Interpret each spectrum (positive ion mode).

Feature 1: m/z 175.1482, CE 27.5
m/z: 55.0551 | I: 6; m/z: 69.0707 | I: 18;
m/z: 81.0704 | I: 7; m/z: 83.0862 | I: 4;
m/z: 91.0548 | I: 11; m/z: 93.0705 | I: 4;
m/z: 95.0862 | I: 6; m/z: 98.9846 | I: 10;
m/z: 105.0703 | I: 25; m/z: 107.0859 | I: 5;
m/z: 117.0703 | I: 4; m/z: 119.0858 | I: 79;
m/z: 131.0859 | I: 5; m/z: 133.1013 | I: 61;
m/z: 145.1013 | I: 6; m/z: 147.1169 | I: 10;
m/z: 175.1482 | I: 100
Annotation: Main product ions: 147.1169 C11H15+, 133.1013 C10H13+, 119.0858 C9H11+, 105.0703 C8H9+, 91.0548 C7H7+, 69.0707 C5H9+. The ion is C13H19+. (p = 1.00).
Ranked candidates for C13H20O [M+H-H2O]+: 2,5,5-trimethyl-1,3,6,7-tetrahydronaphthalen-2-ol, CC1(O)CC=C2C(=CCCC2(C)C)C1 (0.12); CC1=CC2=CC(O)CC(C)(C)C2CC1 (in silico) (0.03); other (0.85)

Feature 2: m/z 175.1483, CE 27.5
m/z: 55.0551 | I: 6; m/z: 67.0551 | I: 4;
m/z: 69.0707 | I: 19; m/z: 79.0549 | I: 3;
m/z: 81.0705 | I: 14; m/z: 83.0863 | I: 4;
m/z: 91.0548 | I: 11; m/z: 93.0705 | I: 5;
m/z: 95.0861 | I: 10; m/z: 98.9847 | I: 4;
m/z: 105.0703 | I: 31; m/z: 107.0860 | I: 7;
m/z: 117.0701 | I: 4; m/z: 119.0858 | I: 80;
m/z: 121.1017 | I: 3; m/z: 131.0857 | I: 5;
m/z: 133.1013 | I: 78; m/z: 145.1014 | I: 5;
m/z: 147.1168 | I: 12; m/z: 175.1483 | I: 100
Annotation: Assigned ions: 147.1168 C11H15+, 133.1013 C10H13+, 119.0858 C9H11+, 105.0703 C8H9+, 81.0705 C6H9+, 69.0707 C5H9+. The ion is C13H19+. (p = 1.00).
Ranked candidates for C13H20O [M+H-H2O]+: 2,5,5-trimethyl-1,3,6,7-tetrahydronaphthalen-2-ol, CC1(O)CC=C2C(=CCCC2(C)C)C1 (0.12); CC1=CC2=CC(O)CC(C)(C)C2CC1 (in silico) (0.03); other (0.85)

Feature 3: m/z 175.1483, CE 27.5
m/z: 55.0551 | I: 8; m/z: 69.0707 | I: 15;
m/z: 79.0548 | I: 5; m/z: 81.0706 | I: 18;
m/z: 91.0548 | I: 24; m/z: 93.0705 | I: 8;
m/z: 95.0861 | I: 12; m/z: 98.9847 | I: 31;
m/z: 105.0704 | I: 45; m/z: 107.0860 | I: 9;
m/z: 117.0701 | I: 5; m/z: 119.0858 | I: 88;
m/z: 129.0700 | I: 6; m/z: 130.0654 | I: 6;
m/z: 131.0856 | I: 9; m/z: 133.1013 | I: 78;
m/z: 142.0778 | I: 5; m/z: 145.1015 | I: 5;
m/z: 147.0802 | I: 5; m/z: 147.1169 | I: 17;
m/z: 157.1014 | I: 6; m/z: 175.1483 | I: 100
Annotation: Assigned ions: 133.1013 C10H13+, 119.0858 C9H11+, 105.0704 C8H9+. The ion is C13H19+. (p = 1.00).
Ranked candidates for C13H20O [M+H-H2O]+: 2,5,5-trimethyl-1,3,6,7-tetrahydronaphthalen-2-ol, CC1(O)CC=C2C(=CCCC2(C)C)C1 (0.12); CC1=CC2=CC(O)CC(C)(C)C2CC1 (in silico) (0.03); other (0.85)

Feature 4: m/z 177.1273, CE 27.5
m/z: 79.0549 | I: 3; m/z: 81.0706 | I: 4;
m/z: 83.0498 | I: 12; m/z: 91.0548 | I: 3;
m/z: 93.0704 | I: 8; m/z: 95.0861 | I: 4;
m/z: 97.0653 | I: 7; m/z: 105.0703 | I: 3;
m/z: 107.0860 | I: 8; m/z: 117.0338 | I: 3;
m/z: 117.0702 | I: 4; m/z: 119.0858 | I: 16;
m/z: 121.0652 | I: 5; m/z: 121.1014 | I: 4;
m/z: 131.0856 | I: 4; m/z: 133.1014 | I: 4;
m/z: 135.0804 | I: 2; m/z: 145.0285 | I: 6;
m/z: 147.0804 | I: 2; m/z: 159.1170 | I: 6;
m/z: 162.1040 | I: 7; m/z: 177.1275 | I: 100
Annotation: Fragment formulas: 119.0858 C9H11+, 93.0704 C7H9+, 83.0498 C5H7O+. The ion is C12H17O+. Likely class: Organooxygen compounds. (p = 1.00).

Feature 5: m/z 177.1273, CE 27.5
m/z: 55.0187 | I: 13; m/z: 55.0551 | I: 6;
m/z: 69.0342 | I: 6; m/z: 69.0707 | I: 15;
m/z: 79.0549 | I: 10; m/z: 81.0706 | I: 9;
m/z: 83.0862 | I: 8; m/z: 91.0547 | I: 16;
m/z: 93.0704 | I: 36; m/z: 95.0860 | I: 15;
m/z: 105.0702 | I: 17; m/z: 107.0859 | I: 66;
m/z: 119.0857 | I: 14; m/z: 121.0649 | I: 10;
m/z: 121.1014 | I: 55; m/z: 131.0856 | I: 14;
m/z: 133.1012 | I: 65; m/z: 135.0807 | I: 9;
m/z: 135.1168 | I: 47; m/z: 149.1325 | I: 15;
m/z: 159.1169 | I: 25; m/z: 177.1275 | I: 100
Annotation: Main product ions: 159.1169 C12H15+, 135.1168 C10H15+, 133.1012 C10H13+, 121.1014 C9H13+, 107.0859 C8H11+, 93.0704 C7H9+. The ion is C12H17O+. (p = 1.00).
Ranked candidates for C12H16O [M+H]+: CC(C)c1ccc(CCC=O)cc1 (0.10); other (0.90)

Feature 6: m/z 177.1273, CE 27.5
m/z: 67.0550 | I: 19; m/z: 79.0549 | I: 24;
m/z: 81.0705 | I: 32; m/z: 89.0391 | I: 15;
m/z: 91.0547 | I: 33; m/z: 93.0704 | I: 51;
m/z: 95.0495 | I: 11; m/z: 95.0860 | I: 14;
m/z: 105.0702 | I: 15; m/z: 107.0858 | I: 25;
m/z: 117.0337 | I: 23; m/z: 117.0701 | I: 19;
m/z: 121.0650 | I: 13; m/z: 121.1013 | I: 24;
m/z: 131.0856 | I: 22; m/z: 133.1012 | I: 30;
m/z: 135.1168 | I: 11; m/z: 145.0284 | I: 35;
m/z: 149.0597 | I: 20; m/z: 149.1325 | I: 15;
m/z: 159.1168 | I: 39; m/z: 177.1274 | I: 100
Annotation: Fragments: 159.1168 C12H15+, 93.0704 C7H9+. The ion is C12H17O+. (p = 1.00).

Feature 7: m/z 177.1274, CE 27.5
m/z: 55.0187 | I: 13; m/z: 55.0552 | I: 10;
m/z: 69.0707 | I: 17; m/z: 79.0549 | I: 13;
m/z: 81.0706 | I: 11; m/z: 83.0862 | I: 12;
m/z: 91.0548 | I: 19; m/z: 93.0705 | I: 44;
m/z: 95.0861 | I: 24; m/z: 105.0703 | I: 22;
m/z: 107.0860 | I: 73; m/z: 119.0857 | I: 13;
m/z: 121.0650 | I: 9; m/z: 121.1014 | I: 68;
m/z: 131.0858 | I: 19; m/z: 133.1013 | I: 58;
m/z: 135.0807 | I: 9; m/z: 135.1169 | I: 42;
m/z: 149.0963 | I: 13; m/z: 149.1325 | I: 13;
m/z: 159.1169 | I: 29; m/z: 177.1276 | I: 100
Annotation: Fragment formulas: 159.1169 C12H15+, 135.1169 C10H15+, 133.1013 C10H13+, 121.1014 C9H13+, 107.0860 C8H11+, 93.0705 C7H9+. The ion is C12H17O+. (p = 1.00).

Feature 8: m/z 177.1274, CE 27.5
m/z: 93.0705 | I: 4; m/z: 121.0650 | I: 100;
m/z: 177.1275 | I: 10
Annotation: Main product ions: 121.0650 C8H9O+, 93.0705 C7H9+. The ion is C12H17O+. (p = 1.00).

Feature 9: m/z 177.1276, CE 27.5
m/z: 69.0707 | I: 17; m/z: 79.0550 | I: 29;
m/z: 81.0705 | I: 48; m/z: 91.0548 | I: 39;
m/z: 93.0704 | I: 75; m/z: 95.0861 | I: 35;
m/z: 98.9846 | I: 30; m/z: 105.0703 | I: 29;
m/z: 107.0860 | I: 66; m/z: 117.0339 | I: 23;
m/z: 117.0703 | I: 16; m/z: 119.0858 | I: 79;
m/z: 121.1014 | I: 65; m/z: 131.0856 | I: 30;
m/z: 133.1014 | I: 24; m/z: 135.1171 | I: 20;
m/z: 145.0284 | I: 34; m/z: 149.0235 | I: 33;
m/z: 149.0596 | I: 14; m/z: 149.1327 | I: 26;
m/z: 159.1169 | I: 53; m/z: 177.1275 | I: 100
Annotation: Peaks explained: 159.1169 C12H15+, 121.1014 C9H13+, 119.0858 C9H11+, 107.0860 C8H11+, 93.0704 C7H9+, 81.0705 C6H9+. The ion is C12H17O+. (p = 1.00).

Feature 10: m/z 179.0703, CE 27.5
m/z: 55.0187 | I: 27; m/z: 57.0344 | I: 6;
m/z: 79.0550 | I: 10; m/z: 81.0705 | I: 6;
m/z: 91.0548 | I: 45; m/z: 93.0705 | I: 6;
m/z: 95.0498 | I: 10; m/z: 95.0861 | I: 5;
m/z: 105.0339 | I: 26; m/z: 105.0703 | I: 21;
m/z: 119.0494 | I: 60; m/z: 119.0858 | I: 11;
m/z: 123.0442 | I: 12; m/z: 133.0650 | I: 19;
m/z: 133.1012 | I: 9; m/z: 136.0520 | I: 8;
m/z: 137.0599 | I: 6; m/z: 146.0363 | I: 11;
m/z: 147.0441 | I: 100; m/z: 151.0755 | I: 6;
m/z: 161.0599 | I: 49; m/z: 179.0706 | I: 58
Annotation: Losses: H2O (water) to 161.0599, CH4O (methanol) to 147.0441. Diagnostic: 147.0441 coumaroyl acylium. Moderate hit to Coniferyl aldehyde, COc1cc(C=CC=O)ccc1O; C10H10O3 as [M+H]+. The formula is firmer than the structure.

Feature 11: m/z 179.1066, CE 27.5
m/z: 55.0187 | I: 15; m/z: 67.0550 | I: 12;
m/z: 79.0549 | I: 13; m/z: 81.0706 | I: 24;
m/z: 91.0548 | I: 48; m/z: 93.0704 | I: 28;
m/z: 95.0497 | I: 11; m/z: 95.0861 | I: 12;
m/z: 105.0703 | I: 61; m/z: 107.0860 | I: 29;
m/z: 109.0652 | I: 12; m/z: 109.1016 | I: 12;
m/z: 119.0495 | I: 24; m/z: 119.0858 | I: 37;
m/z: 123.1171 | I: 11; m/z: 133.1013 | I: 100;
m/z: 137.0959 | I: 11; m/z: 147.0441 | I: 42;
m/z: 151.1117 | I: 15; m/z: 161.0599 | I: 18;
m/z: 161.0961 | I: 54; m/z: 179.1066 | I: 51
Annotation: Assigned ions: 161.0961 C11H13O+, 133.1013 C10H13+, 105.0703 C8H9+, 91.0548 C7H7+. Likely formula C11H14O2 ([M+H]+, ion C11H15O2+). (p = 0.76).
Ranked candidates: Loliolide, CC1(C)CC(O)CC2(C)OC(=O)C=C12 as [M+H-H2O]+ (0.19); 4a,7-dimethyl-6,8a-dihydro-5H-chromen-2-one, CC1=CC2OC(=O)C=CC2(C)CC1 as [M+H]+ (0.04); other (0.77)

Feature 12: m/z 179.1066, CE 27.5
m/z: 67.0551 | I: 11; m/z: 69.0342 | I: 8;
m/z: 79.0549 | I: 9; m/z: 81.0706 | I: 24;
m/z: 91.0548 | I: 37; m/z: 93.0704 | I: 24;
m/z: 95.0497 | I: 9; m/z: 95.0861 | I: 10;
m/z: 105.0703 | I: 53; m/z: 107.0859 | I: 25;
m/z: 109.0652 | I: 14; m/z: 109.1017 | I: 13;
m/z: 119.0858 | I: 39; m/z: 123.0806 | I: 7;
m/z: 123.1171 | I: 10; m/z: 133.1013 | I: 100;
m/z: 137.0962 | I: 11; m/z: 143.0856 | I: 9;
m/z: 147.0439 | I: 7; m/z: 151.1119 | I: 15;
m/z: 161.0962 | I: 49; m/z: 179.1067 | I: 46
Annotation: Main product ions: 161.0962 C11H13O+, 133.1013 C10H13+, 119.0858 C9H11+, 107.0859 C8H11+, 105.0703 C8H9+, 91.0548 C7H7+. Likely formula C11H14O2 ([M+H]+, ion C11H15O2+). (p = 0.76).
Ranked candidates: Loliolide, CC1(C)CC(O)CC2(C)OC(=O)C=C12 as [M+H-H2O]+ (0.19); 4a,7-dimethyl-6,8a-dihydro-5H-chromen-2-one, CC1=CC2OC(=O)C=CC2(C)CC1 as [M+H]+ (0.04); other (0.77)

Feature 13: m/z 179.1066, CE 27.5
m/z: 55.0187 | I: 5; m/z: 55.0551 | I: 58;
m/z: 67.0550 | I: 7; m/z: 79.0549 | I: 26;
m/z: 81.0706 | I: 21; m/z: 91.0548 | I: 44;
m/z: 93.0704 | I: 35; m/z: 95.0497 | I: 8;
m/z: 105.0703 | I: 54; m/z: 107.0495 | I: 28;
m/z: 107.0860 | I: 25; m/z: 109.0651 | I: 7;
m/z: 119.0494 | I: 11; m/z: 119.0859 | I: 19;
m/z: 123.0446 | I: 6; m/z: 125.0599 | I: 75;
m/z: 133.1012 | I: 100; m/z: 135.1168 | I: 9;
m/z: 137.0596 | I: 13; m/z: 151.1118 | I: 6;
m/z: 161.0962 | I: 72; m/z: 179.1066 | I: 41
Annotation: Fragments: 133.1012 C10H13+, 125.0599 C7H9O2+. Likely formula C11H14O2 ([M+H]+, ion C11H15O2+). (p = 0.74).
Ranked candidates: Loliolide, CC1(C)CC(O)CC2(C)OC(=O)C=C12 as [M+H-H2O]+ (0.19); 4a,7-dimethyl-6,8a-dihydro-5H-chromen-2-one, CC1=CC2OC(=O)C=CC2(C)CC1 as [M+H]+ (0.04); other (0.77)

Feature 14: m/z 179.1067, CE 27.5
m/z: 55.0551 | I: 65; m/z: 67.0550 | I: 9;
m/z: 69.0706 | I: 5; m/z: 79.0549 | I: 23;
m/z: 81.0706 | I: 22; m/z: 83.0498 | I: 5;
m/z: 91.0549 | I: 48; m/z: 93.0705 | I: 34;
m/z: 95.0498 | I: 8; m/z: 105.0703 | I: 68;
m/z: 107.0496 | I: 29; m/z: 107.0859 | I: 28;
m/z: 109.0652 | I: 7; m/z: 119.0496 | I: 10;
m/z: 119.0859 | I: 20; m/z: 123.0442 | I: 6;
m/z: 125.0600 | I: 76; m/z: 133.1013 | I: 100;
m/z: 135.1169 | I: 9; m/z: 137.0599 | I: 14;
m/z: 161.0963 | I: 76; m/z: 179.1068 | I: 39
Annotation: Fragments: 161.0963 C11H13O+, 133.1013 C10H13+, 125.0600 C7H9O2+, 105.0703 C8H9+, 91.0549 C7H7+, 55.0551 C4H7+. Likely formula C11H14O2 ([M+H]+, ion C11H15O2+). (p = 0.82).

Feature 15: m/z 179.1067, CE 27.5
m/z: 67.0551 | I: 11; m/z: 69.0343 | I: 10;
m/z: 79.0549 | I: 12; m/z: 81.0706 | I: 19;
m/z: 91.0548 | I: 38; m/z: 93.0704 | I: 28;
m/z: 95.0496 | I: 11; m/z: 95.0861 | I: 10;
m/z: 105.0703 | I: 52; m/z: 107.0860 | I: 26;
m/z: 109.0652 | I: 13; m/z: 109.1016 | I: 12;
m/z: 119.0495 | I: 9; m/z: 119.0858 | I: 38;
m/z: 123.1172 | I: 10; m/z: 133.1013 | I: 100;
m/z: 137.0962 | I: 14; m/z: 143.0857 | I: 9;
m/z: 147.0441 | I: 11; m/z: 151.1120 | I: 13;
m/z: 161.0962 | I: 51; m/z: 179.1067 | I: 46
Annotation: Assigned ions: 161.0962 C11H13O+, 133.1013 C10H13+, 119.0858 C9H11+, 105.0703 C8H9+, 93.0704 C7H9+, 91.0548 C7H7+. Likely formula C11H14O2 ([M+H]+, ion C11H15O2+). (p = 0.76).
Ranked candidates: Loliolide, CC1(C)CC(O)CC2(C)OC(=O)C=C12 as [M+H-H2O]+ (0.19); 4a,7-dimethyl-6,8a-dihydro-5H-chromen-2-one, CC1=CC2OC(=O)C=CC2(C)CC1 as [M+H]+ (0.04); other (0.77)

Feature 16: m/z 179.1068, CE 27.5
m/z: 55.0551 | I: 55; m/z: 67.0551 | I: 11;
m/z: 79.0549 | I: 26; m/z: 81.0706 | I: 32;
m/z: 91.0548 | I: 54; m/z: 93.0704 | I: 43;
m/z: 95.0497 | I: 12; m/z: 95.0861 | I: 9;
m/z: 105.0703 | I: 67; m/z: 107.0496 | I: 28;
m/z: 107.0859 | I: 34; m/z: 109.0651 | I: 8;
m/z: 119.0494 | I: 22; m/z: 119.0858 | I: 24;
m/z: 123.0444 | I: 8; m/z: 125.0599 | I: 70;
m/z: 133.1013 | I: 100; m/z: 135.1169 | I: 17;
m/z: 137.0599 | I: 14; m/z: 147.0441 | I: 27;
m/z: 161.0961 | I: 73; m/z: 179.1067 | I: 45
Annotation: Fragment formulas: 161.0961 C11H13O+, 133.1013 C10H13+, 125.0599 C7H9O2+, 105.0703 C8H9+. Likely formula C11H14O2 ([M+H]+, ion C11H15O2+). (p = 0.74).
Ranked candidates: Loliolide, CC1(C)CC(O)CC2(C)OC(=O)C=C12 as [M+H-H2O]+ (0.19); 4a,7-dimethyl-6,8a-dihydro-5H-chromen-2-one, CC1=CC2OC(=O)C=CC2(C)CC1 as [M+H]+ (0.04); other (0.77)

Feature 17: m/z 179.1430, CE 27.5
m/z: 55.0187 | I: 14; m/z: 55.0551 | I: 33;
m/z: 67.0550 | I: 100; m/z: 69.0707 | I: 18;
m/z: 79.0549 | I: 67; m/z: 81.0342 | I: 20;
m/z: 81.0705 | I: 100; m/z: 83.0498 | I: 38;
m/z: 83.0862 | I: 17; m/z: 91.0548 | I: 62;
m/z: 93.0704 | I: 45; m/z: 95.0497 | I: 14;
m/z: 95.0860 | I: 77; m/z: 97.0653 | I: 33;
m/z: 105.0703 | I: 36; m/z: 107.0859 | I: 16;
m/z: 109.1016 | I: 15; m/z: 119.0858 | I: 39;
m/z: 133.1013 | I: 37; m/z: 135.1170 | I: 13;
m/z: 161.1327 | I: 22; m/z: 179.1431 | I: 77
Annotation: Assigned ions: 95.0860 C7H11+, 93.0704 C7H9+, 91.0548 C7H7+, 81.0705 C6H9+, 79.0549 C6H7+, 67.0550 C5H7+. The ion is C12H19O+. (p = 1.00).

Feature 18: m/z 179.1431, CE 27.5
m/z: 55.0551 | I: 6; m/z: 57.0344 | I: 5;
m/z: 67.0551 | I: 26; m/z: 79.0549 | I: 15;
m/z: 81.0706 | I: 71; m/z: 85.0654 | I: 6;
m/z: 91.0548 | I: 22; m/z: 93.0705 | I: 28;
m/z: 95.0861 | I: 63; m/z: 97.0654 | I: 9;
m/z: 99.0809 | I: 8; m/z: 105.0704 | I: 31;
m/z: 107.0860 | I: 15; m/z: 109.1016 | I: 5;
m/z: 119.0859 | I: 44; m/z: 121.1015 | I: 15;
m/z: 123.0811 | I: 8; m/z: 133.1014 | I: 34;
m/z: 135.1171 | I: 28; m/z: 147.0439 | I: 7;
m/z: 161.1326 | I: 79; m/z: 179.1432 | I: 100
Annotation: Peaks explained: 161.1326 C12H17+, 81.0706 C6H9+. Level 3: related to the [M+H-2H2O]+ ion of 12-Hydroxy lauric acid, O=C(O)CCCCCCCCCCCO, with -H2 (-2.0157 Da). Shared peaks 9, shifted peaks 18. Ion formula C12H19O+.

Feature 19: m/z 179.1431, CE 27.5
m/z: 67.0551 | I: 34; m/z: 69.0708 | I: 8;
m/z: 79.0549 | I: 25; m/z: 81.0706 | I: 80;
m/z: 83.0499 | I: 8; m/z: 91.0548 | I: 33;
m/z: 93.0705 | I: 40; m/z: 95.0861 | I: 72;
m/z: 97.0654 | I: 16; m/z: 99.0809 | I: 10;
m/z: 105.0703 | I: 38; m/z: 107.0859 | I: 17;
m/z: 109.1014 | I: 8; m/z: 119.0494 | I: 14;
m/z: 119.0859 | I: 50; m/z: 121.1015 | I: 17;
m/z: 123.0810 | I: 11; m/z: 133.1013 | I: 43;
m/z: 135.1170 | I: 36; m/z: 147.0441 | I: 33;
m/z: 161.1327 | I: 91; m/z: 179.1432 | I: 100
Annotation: Assigned ions: 161.1327 C12H17+, 119.0859 C9H11+, 95.0861 C7H11+, 81.0706 C6H9+. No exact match. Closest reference: 12-Hydroxy lauric acid, O=C(O)CCCCCCCCCCCO ([M+H-2H2O]+ 181.1587), shifted by -2.0157 (-H2). (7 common, 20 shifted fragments) That gives C12H19O+. The formula is firmer than the structure.

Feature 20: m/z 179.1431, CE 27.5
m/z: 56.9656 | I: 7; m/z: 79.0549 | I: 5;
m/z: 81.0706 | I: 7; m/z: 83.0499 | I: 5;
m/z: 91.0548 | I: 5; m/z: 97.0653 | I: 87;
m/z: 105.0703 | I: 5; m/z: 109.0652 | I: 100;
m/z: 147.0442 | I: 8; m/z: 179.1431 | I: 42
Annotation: Peaks explained: 109.0652 C7H9O+, 97.0653 C6H9O+, 81.0706 C6H9+. The ion is C12H19O+. (p = 1.00).

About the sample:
Organism listed for the study: Solidago canadensis
Instrument: Q Exactive
Project: Reference metabolome of Solidago canadensis, several tissues, redundant spectra removed
